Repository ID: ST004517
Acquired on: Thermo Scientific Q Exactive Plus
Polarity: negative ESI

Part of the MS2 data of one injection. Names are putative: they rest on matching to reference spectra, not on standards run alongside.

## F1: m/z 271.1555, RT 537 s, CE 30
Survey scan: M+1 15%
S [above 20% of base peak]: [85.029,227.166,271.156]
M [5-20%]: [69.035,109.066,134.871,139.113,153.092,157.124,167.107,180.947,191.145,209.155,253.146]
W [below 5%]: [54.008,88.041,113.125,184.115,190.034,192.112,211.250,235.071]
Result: The ion is C14H23O5-. Estimated probability 0.98.

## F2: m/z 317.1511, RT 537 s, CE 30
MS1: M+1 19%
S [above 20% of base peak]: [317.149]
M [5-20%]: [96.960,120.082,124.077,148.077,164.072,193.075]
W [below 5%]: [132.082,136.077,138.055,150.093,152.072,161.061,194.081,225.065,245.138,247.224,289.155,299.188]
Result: Best ion formula, uncertain: C17H21N2O4-. Estimated probability 0.90.

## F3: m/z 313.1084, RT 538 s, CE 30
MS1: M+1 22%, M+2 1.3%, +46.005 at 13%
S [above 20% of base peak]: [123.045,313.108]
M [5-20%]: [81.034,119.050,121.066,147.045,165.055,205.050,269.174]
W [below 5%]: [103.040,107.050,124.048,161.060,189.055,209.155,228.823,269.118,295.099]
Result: Ion C18H17O5-, likely [M-H]- of C18H18O5; structure open. Estimated probability 0.98.
Possible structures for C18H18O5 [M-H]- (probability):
  O=C1OCC(Cc2cc(O)cc(O)c2)C1Cc1cccc(O)c1 (in silico) (9%)
  5-Hydroxyenterolactone, O=C1OCC(Cc2cccc(O)c2)C1Cc1cc(O)cc(O)c1 (4%)
  not listed (87%)

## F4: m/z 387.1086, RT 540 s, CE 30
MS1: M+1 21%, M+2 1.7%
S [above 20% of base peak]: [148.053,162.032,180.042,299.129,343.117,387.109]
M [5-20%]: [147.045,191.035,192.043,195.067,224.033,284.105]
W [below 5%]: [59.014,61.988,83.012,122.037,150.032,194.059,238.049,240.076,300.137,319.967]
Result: Ion C20H19O8-, likely [M-H]- of C20H20O8; structure open. Estimated probability 0.98.

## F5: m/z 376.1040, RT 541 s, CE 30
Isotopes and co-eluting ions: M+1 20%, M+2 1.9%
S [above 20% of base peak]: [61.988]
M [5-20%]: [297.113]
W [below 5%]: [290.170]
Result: Formula only (level 4): ion C18H18NO8-; adduct uncertain.

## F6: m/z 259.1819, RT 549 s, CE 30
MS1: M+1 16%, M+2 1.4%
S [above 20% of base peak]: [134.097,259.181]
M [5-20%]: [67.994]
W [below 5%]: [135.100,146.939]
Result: Ion C16H23N2O-, likely [M-H]- of C16H24N2O; structure open. Estimated probability 0.98.

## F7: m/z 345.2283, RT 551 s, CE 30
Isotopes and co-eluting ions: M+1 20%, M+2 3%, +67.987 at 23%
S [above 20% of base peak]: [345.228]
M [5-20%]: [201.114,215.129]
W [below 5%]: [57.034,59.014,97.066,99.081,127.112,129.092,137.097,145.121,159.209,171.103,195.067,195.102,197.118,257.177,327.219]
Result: Ion C18H33O6-, likely [M-H]- of C18H34O6; structure open. Likely class: Fatty Acyls. Estimated probability 0.99.
Possible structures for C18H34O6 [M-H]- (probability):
  CCCCCC(O)C(O)C1OC1C(O)CCCCCCCC(=O)O (20%)
  9-(5-hexyldioxolan-3-yl)-9-hydroperoxynonanoic acid, CCCCCCC1CC(C(CCCCCCCC(=O)O)OO)OO1 (14%)
  not listed (66%)

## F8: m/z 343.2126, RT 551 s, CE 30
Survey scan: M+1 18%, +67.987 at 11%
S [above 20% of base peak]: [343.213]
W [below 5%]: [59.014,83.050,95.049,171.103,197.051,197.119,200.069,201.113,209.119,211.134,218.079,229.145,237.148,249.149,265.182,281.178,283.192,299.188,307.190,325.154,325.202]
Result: Assigned ions: 325.202 C18H29O5-, 283.192 C16H27O4-, 171.103 C9H15O3-. The ion is C18H31O6-. Likely class: Fatty Acyls. Estimated probability 1.00.

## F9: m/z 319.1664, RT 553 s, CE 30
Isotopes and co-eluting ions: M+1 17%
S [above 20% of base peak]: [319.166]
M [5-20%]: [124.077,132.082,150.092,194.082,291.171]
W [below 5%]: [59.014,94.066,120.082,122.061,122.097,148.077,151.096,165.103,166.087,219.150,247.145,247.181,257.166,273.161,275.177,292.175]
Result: The ion is C17H23N2O4-. Estimated probability 0.99.

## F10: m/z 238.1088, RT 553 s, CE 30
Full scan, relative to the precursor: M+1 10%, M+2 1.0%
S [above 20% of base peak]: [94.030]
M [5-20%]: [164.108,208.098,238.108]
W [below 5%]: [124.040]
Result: Peaks explained: 164.108 C10H14NO-, 94.030 C5H4NO-. The ion is C12H16NO4-. Estimated probability 1.00.

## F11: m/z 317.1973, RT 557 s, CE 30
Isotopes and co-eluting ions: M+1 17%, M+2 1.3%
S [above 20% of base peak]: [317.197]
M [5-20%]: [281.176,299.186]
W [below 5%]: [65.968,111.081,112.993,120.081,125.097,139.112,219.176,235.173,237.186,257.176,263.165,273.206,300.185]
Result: Ion C16H29O6-, likely [M-H]- of C16H30O6; structure open. Likely class: Fatty Acyls. Estimated probability 0.98.
Possible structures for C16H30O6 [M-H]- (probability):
  7,8-dihydroxyhexadecanedioic acid, O=C(O)CCCCCCCC(O)C(O)CCCCCC(=O)O (15%)
  O=C(O)CCCCCCC(O)C(O)CCCCCCC(=O)O (in silico) (9%)
  not listed (76%)

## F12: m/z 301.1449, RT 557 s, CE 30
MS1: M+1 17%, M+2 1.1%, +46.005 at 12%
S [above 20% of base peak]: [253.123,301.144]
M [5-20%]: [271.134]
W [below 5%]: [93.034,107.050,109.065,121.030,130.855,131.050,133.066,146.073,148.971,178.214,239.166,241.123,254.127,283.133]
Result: Assigned ions: 271.134 C17H19O3-, 253.123 C17H17O2-, 241.123 C16H17O2-. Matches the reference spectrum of Enterodiol. Formula C18H22O4, ion [M-H]-, structure Oc1cccc(CC(CO)C(CO)Cc2cccc(O)c2)c1. Class: Lignans, neolignans and related compounds > Dibenzylbutane lignans.

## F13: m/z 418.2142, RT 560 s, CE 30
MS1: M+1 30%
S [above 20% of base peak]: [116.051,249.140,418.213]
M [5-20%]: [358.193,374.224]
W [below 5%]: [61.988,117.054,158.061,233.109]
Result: Ion C25H28N3O3-, likely [M-H]- of C25H29N3O3; structure open. Estimated probability 0.91.

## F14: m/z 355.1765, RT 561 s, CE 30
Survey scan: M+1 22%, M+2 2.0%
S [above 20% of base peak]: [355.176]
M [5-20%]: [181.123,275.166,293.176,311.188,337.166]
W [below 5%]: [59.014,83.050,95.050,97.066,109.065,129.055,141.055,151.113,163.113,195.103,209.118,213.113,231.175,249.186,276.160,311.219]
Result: Ion C18H27O7-, likely [M-H]- of C18H28O7; structure open. Estimated probability 0.98.

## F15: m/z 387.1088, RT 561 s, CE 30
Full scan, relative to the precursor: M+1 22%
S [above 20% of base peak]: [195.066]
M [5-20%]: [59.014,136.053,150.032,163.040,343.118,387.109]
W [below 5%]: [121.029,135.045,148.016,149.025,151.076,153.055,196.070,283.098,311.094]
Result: Ion C20H19O8-, likely [M-H]- of C20H20O8; structure open. Estimated probability 0.99.

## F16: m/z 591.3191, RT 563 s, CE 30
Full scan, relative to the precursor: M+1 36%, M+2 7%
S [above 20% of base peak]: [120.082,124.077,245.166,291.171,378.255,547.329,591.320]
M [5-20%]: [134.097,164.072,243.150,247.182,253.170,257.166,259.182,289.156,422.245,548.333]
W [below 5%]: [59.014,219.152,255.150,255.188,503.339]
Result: Ion C33H43N4O6-, likely [M-H]- of C33H44N4O6; structure open. Likely class: Tetrapyrroles and derivatives. Estimated probability 0.99.
Possible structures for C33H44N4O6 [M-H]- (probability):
  Urobilinogen, CCC1=C(C)C(Cc2[nH]c(Cc3[nH]c(CC4NC(=O)C(C)=C4CC)c(C)c3CCC(=O)O)c(CCC(=O)O)c2C)NC1=O (42%)
  not listed (58%)

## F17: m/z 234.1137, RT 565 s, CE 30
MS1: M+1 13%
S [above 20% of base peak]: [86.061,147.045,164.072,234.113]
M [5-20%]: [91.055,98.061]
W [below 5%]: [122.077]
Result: The ion is C13H16NO3-. Likely class: Carboxylic acids and derivatives. Estimated probability 1.00.

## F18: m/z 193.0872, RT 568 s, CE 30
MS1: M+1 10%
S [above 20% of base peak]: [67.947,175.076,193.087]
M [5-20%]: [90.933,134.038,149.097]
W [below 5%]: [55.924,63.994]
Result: Fragment formulas: 175.076 C11H11O2-, 149.097 C10H13O-. Ion C11H13O3-, likely [M-H]- of C11H14O3; structure open. Estimated probability 0.96.
Possible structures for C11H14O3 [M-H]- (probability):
  5-(4-hydroxyphenyl) valeric acid, O=C(O)CCCCc1ccc(O)cc1 (7%)
  5-(3-hydroxyphenyl)pentanoic Acid, O=C(O)CCCCc1cccc(O)c1 (6%)
  not listed (87%)

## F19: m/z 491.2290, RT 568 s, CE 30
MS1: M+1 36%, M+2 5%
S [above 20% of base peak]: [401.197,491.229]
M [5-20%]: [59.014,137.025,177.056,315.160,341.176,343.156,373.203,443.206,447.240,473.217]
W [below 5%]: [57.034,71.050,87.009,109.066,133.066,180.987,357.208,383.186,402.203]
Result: Ion C26H35O9-, likely [M-H]- of C26H36O9; structure open. Estimated probability 0.95.

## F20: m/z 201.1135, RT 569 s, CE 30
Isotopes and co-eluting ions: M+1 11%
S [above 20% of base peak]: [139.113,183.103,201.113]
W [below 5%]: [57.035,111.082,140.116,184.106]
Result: [M-H]- of Sebacic acid (C10H18O4); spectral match. O=C(O)CCCCCCCCC(=O)O Isomers are not excluded. (Fatty Acyls)

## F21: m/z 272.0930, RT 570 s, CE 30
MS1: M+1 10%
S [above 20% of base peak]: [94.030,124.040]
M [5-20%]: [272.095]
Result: Peaks explained: 124.040 C6H6NO2-, 94.030 C5H4NO-. Best ion formula, uncertain: C15H14NO4-. Estimated probability 0.56.

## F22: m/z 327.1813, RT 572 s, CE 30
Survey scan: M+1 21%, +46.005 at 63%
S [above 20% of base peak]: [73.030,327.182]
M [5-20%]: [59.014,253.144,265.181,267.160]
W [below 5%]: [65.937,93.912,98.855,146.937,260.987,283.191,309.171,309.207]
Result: The ion is C17H27O6-. Estimated probability 1.00.

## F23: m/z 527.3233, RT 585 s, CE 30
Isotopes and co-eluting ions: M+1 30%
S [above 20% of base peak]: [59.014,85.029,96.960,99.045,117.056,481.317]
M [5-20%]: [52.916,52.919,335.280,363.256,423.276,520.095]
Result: The ion is C28H47O9-. Estimated probability 0.95.

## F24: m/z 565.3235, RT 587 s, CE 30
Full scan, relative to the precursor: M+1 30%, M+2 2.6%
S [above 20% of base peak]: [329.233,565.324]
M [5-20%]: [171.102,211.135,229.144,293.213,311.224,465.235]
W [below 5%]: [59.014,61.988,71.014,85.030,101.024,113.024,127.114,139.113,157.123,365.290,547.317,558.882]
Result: Peaks explained: 329.233 C18H33O5-, 311.224 C18H31O4-, 293.213 C18H29O3-, 229.144 C12H21O4-, 211.135 C12H19O3-, 171.102 C9H15O3-. The ion is C27H49O12-. Estimated probability 0.99.

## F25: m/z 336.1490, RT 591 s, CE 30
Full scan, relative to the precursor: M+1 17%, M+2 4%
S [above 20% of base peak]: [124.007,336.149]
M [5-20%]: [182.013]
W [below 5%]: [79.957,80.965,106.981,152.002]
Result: Peaks explained: 182.013 C4H8NO5S-, 152.002 C3H6NO4S-, 124.007 C2H6NO3S-, 106.981 C2H3O3S-. Ion C14H26NO6S-, likely [M-H]- of C14H27NO6S; structure open. Estimated probability 0.76.
Possible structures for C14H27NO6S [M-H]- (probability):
  O=C(O)CCCCCCCCCCC(=O)NCCS(=O)(=O)O (in silico) (12%)
  not listed (88%)
